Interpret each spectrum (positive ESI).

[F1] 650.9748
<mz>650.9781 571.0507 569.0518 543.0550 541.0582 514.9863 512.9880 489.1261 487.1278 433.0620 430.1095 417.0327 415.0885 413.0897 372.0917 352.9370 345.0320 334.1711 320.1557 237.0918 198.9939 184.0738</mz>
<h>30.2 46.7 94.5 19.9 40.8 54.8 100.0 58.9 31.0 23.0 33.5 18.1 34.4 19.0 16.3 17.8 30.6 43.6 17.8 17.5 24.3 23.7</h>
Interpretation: No annotation. Elutes at 11.4 min.

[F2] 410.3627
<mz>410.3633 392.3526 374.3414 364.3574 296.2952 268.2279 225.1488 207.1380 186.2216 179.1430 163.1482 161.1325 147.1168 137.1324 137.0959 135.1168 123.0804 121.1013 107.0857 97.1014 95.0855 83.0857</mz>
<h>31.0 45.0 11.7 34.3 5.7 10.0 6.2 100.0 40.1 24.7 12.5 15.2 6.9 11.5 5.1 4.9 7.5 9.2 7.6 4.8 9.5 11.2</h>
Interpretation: Fragments: 392.3526 C25H46NO2+, 207.1380 C13H19O2+, 186.2216 C12H28N+. Likely formula C25H47NO3 ([M+H]+, ion C25H48NO3+). Elutes at 11.4 min.

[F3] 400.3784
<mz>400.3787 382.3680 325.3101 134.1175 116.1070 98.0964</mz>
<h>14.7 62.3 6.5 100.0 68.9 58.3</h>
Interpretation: Fragments: 382.3680 C24H48NO2+, 134.1175 C6H16NO2+, 116.1070 C6H14NO+. Likely formula C24H49NO3 ([M+H]+, ion C24H50NO3+). Likely class: Fatty Acyls. Elutes at 11.7 min.
Ranked candidates for C24H49NO3 [M+H]+: N,N-bis(2-hydroxypropyl)octadecanamide, CCCCCCCCCCCCCCCCCC(=O)N(CC(C)O)CC(C)O: 0.23; something else: 0.77

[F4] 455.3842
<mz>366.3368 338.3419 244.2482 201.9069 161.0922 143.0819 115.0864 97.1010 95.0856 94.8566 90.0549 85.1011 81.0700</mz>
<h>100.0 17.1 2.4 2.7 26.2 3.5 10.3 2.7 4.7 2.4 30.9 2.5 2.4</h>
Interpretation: Assigned ions: 366.3368 C23H44NO2+, 338.3419 C22H44NO+, 161.0922 C6H13N2O3+, 115.0864 C5H11N2O+, 95.0856 C7H11+, 90.0549 C3H8NO2+. Likely formula C26H50N2O4 ([M+H]+, ion C26H51N2O4+). Likely class: Carboxylic acids and derivatives. Elutes at 11.7 min.
Ranked candidates for C26H50N2O4 [M+H]+: CCCCCCCCCCCCCCCCCCCC(=O)NC(C)C(=O)NC(C)C(=O)O (in silico): 0.24; something else: 0.76

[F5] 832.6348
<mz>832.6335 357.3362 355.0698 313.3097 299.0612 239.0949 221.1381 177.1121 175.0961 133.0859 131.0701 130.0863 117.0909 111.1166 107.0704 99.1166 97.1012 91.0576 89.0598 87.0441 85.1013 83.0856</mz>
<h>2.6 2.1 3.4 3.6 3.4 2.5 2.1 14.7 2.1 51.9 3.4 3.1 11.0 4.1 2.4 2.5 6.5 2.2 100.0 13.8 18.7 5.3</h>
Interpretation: Assigned ions: 177.1121 C8H17O4+, 133.0859 C6H13O3+, 89.0598 C4H9O2+, 85.1013 C6H13+. Likely formula C42H86O14 ([M+NH4]+, ion C42H90NO14+). Likely class: Organooxygen compounds. Elutes at 11.8 min.
Ranked candidates for C42H86O14 [M+NH4]+: CCCCCCCCCCCCCCCCOCCOCCOCCOCCOCCOCCOCCOCCOCCOCCOCCOCCOCCO: 0.30; something else: 0.70

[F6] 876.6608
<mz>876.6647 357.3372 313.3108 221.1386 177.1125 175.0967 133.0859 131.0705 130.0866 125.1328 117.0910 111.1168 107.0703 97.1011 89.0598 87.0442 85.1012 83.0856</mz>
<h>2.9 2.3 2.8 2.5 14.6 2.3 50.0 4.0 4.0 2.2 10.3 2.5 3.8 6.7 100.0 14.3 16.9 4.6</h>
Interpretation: Assigned ions: 177.1125 C8H17O4+, 133.0859 C6H13O3+, 117.0910 C6H13O2+, 89.0598 C4H9O2+, 87.0442 C4H7O2+, 85.1012 C6H13+. Likely formula C44H90O15 ([M+NH4]+, ion C44H94NO15+). Elutes at 11.8 min.
Ranked candidates for C44H90O15 [M+NH4]+: CCCCCCCCCCCCCCCCOCCOCCOCCOCCOCCOCCOCCOCCOCCOCCOCCOCCOCCOCCO: 0.43; something else: 0.57

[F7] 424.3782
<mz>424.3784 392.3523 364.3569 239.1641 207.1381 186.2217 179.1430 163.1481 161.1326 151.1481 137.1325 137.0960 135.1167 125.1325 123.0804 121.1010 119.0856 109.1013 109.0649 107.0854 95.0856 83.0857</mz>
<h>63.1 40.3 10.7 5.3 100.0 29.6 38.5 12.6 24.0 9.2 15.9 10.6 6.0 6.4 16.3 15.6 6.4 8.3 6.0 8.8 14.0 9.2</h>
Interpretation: Likely formula C26H49NO3 ([M+H]+, ion C26H50NO3+). Elutes at 11.8 min.

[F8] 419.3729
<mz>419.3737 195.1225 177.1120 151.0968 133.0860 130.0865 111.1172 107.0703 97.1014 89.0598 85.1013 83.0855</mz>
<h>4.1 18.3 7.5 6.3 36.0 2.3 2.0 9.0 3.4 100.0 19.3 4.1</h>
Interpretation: Main product ions: 195.1225 C8H19O5+, 85.1013 C6H13+. Ion formula C24H51O5+; adduct and structure open. Likely class: Organooxygen compounds. Elutes at 11.9 min.

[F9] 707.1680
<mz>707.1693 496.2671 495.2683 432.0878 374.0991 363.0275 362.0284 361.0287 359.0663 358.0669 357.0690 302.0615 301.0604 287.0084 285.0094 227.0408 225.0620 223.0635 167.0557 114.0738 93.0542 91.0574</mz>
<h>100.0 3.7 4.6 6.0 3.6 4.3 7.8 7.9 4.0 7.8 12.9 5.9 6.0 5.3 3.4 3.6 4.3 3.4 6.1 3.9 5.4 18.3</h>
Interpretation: No confident match or formula. Elutes at 12.0 min.

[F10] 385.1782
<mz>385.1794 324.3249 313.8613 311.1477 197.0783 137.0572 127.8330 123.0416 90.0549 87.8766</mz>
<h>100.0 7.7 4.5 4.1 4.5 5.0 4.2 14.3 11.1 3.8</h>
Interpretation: No annotation. Elutes at 12.2 min.

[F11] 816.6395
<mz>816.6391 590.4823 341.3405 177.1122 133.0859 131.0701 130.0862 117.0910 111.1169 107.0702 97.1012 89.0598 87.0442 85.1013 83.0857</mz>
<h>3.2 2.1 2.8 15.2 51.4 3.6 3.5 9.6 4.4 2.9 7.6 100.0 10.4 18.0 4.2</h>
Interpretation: Likely formula C42H86O13 ([M+NH4]+, ion C42H90NO13+). Likely class: Organooxygen compounds. Elutes at 12.5 min.
Ranked candidates for C42H86O13 [M+NH4]+: CCCCCCCCCCCCCCCCCCOCCOCCOCCOCCOCCOCCOCCOCCOCCOCCOCCOCCO: 0.30; something else: 0.70

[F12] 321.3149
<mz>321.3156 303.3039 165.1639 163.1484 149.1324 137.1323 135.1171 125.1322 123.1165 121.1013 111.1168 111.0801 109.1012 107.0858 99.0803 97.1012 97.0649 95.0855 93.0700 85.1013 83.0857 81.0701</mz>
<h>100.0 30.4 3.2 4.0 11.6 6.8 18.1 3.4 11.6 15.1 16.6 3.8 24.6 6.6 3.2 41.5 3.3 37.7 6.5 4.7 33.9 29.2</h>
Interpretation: Assigned ions: 303.3039 C22H39+, 109.1012 C8H13+, 97.1012 C7H13+, 95.0855 C7H11+, 83.0857 C6H11+, 81.0701 C6H9+. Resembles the [M+H-H2O]+ spectrum of FA 18:1 (m/z 265.2526); the precursor differs by +C4H8. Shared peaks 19, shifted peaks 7. That gives C22H41O+. Most simply C4H8 more (longer chain), position undetermined. The link is tentative. Elutes at 12.5 min.

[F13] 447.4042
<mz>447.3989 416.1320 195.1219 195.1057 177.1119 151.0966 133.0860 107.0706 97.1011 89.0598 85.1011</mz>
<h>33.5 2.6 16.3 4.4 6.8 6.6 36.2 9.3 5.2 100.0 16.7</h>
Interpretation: Assigned ions: 195.1219 C8H19O5+, 107.0706 C4H11O3+, 85.1011 C6H13+. Ion formula C26H55O5+; adduct and structure open. Elutes at 12.7 min.

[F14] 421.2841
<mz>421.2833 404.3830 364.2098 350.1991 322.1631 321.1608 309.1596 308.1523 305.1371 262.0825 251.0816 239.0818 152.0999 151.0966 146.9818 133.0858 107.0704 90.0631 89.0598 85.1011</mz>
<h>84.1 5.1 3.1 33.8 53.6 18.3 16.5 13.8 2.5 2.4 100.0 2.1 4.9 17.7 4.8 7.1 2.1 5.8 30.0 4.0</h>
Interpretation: Peaks explained: 321.1608 C20H21N2O2+, 309.1596 C19H21N2O2+, 251.0816 C15H11N2O2+. Likely formula C27H36N2O2 ([M+H]+, ion C27H37N2O2+). Likely class: Anthracenes. Elutes at 12.7 min.
Ranked candidates for C27H36N2O2 [M+H]+: CCCCCCCCNc1ccc(NCCCCC)c2c1C(=O)c1ccccc1C2=O (in silico): 0.14; 1-(2-ethylhexylamino)-4-(pentylamino)anthracene-9,10-dione, CCCCCNc1ccc(NCC(CC)CCCC)c2c1C(=O)c1ccccc1C2=O: 0.06; CCCCC(CC)CNc1ccc(NCCC(C)C)c2c1C(=O)c1ccccc1C2=O: 0.04; something else: 0.76

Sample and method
Source given for the study: environmental samples
Acquired on: Q Exactive
Preparation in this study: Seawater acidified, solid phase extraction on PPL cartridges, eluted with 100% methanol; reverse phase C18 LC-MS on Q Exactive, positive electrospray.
Extract: solid phase extraction (PPL), methanol
Method: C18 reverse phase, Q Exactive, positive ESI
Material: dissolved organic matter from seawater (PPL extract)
Project: Lab ETNP 2017 and 2018
Repository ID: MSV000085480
